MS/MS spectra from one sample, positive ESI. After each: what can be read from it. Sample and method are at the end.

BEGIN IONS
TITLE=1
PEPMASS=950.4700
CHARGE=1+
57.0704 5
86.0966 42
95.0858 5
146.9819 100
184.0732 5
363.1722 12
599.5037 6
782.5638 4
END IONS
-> No annotation. Eluted at 330 s.

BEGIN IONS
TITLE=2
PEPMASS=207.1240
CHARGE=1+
83.0606 15 C4H7N2+
115.9642 5
124.0871 22 C6H10N3+
148.0870 21 C8H10N3+
149.0710 10 C8H9N2O+
165.1137 100 C8H13N4+
166.0976 28 C8H12N3O+
166.1169 9
207.1245 31 C10H15N4O+ precursor
END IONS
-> The ion is C10H15N4O+. Eluted at 333 s.

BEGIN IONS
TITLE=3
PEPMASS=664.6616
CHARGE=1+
59.0498 7 C3H7O+
87.0443 12 C4H7O2+
252.2687 10 C17H34N+
264.2685 100 C18H34N+
265.2722 22
278.2839 13 C19H36N+
282.2783 12 C18H36NO+
292.2994 8 C20H38N+
END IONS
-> Lipid: Cer 18:1;O2/25:0 (C43H85NO3, [M+H]+). Eluted at 372 s.

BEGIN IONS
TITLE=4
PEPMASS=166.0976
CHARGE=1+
83.0605 4 C4H7N2+
84.0446 21 C4H6NO+
85.0398 10 C3H5N2O+
124.0870 100 C6H10N3+
125.0711 12 C6H9N2O+
125.0823 18
125.0906 6
125.9723 8
126.0662 13 C5H8N3O+
148.0868 6 C8H10N3+
149.0711 13 C8H9N2O+
150.0653 5
166.0976 73 C8H12N3O+ precursor
END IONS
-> The ion is C8H12N3O+. Eluted at 354 s.

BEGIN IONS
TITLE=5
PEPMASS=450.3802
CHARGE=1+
57.0705 30 C4H9+
59.0496 5 C3H7O+
71.0860 35 C5H11+
73.0287 69 C3H5O2+
85.1014 25 C6H13+
89.0598 100
133.0862 56
151.0964 7 C6H15O4+
177.1116 7
195.1228 74 C8H19O5+
223.1185 8 C9H19O6+
283.2616 5
358.0350 5
405.3582 18 C23H49O5+
END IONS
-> Ion C24H52NO6+, likely [M+NH4]+ of C24H48O6; structure open. Likely class: Carboxylic acids and derivatives. Eluted at 334 s.
Chance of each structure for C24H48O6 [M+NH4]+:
  20% CCCCCCCCCCCCCCCOCCOCCOCCOCCOC=O (in silico)
  80% none of these

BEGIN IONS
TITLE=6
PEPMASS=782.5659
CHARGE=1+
57.0706 5 C4H9+
59.0497 11 C3H7O+
67.0545 4 C5H7+
81.0703 7 C6H9+
85.1019 5 C6H13+
86.0967 47 C5H12N+
87.0440 7 C4H7O2+
95.0859 5 C7H11+
109.1016 5 C8H13+
146.9818 100 C2H5NaO4P+
184.0733 10
231.8584 5
317.9450 5
599.5043 8
END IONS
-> Tentative composition C42H82NNaO8P+. Likely class: Glycerophospholipids. Eluted at 344 s.

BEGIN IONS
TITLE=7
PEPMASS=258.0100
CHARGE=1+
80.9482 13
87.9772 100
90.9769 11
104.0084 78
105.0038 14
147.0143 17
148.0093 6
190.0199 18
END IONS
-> No annotation. Eluted at 402 s.

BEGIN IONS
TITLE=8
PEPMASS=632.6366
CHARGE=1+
59.0498 10 C3H7O+
82.0651 5 C5H8N+
117.0913 5 C6H13O2+
252.2680 11 C17H34N+
264.2684 100 C18H34N+
265.2721 15
282.2784 10 C18H36NO+
END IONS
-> Level 3: Cer 18:1;O2/24:0 | C42H83NO3 | [M+H-H2O]+. Double-bond positions are not determined. Eluted at 350 s.

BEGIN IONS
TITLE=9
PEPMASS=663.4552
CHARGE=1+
57.0341 13
57.0705 30
59.0497 71
87.0442 34
327.0772 26 C18H16O4P+
383.1397 35 C22H24O4P+
439.2039 70 C26H32O4P+
440.2061 20
495.2665 100 C30H40O4P+
496.2689 33
551.3294 57 C34H48O4P+
552.3372 16 C34H49O4P+•
607.3948 23 C38H56O4P+
608.3948 14
END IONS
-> Level 3: C42H63O4P | [M+H]+ | Tris(2,4-di-tert-butylphenyl)phosphate or isomer | CC(C)(C)c1ccc(OP(=O)(Oc2ccc(C(C)(C)C)cc2C(C)(C)C)Oc2ccc(C(C)(C)C)cc2C(C)(C)C)c(C(C)(C)C)c1. Class: Organic acids and derivatives / Organic phosphoric acids and derivatives. Eluted at 433 s.

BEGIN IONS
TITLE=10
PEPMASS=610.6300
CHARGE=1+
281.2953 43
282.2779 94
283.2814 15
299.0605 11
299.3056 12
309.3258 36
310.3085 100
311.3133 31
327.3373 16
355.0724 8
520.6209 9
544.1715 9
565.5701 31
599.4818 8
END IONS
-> No confident match or formula. Eluted at 357 s.

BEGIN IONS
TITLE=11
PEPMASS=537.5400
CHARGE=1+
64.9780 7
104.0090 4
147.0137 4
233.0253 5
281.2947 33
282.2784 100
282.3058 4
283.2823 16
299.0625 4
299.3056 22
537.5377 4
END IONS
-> No annotation. Eluted at 416 s.

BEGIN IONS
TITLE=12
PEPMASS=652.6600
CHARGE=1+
60.0449 42
67.0547 21
69.0703 15
81.0701 32
95.0857 34 C7H11+
109.1013 17 C8H13+
264.2684 60
265.2718 55
266.2840 60 C18H36N+
284.2946 100 C18H38NO+
302.3042 18
368.3887 65 C24H50NO+
634.6500 76 C42H84NO2+
635.6531 33
END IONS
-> Level 3: C42H85NO3 | [M+H]+ | Cer 42:0;O2 or isomer. Eluted at 346 s.

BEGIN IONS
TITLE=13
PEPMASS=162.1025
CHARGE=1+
90.9769 6
105.0337 6
121.0160 2
121.0763 5 C7H9N2+
122.0713 11 C6H8N3+
122.0842 2 C7H10N2+•
123.0794 4 C6H9N3+•
135.0922 3 C8H11N2+
136.0870 2 C7H10N3+
139.0269 2
140.0820 4
145.0761 2 C9H9N2+
146.0714 2 C8H8N3+
162.1028 100 C9H12N3+ precursor
END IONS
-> The ion is C9H12N3+. Eluted at 416 s.

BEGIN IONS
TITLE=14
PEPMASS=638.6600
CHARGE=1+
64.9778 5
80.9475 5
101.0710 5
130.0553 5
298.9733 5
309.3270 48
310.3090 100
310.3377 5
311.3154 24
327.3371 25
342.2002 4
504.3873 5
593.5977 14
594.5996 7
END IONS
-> Unknown. Eluted at 400 s.

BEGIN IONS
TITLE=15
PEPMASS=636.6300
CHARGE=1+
59.0496 15 C3H7O+
87.0443 19 C4H7O2+
250.2525 17 C17H32N+
252.2687 11 C17H34N+
264.2685 100 C18H34N+
265.2714 21
282.2787 10 C18H36NO+
END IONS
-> ceramide; Cer 18:1;O2/23:0; C41H81NO3; [M+H]+. Eluted at 361 s.

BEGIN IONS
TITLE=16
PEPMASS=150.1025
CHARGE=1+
68.0499 9 C4H6N+
69.0451 5 C3H5N2+
83.0606 7 C4H7N2+
89.0598 4
91.0543 6 C7H7+
108.0557 4 C5H6N3+
109.0762 32 C6H9N2+
110.0603 7
110.0725 4
110.0840 23
123.0917 6 C7H11N2+
133.0761 17 C8H9N2+
134.0712 10 C7H8N3+
150.1026 100 C8H12N3+ precursor
END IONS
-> The ion is C8H12N3+. Eluted at 399 s.

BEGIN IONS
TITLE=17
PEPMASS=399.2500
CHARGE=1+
55.0548 27 C4H7+
57.0704 63 C4H9+ from *CCCC
73.0288 12 C3H5O2+
83.0858 33 C6H11+
89.0598 6 C4H9O2+
98.9844 12 H4O4P+
101.0961 41 C6H13O+ from *CCOCCCC
123.0249 6
143.0101 11 C2H8O5P+
168.1812 7
186.8988 6
199.0732 100 C6H16O5P+
299.1611 38 C12H28O6P+ from *OP(=O)(OCCOCCCC)OCCOCCCC
347.7457 6
END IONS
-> Tri(butoxyethyl)phosphate, CCCCOCCOP(=O)(OCCOCCCC)OCCOCCCC; C18H39O7P, [M+H]+. No standard was run. Likely class: Organic phosphoric acids and derivatives. Eluted at 363 s.
Chance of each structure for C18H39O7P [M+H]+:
  95% Tri(butoxyethyl)phosphate, CCCCOCCOP(=O)(OCCOCCCC)OCCOCCCC
  5% none of these

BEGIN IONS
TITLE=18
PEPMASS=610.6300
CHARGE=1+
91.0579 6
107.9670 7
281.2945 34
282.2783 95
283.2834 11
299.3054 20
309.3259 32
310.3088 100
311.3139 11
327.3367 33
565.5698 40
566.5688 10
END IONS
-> Unassigned. Eluted at 384 s.

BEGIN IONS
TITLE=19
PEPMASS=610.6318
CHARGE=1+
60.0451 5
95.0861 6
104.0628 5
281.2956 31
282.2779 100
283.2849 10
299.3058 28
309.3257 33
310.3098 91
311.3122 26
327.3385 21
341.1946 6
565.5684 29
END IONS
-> No confident match or formula. Eluted at 343 s.

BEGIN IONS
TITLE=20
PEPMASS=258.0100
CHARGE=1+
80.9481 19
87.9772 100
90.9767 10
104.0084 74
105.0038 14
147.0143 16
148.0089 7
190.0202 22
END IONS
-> Not annotated. Eluted at 426 s.

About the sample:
MS platform: Q Exactive
Run type: blank
Method: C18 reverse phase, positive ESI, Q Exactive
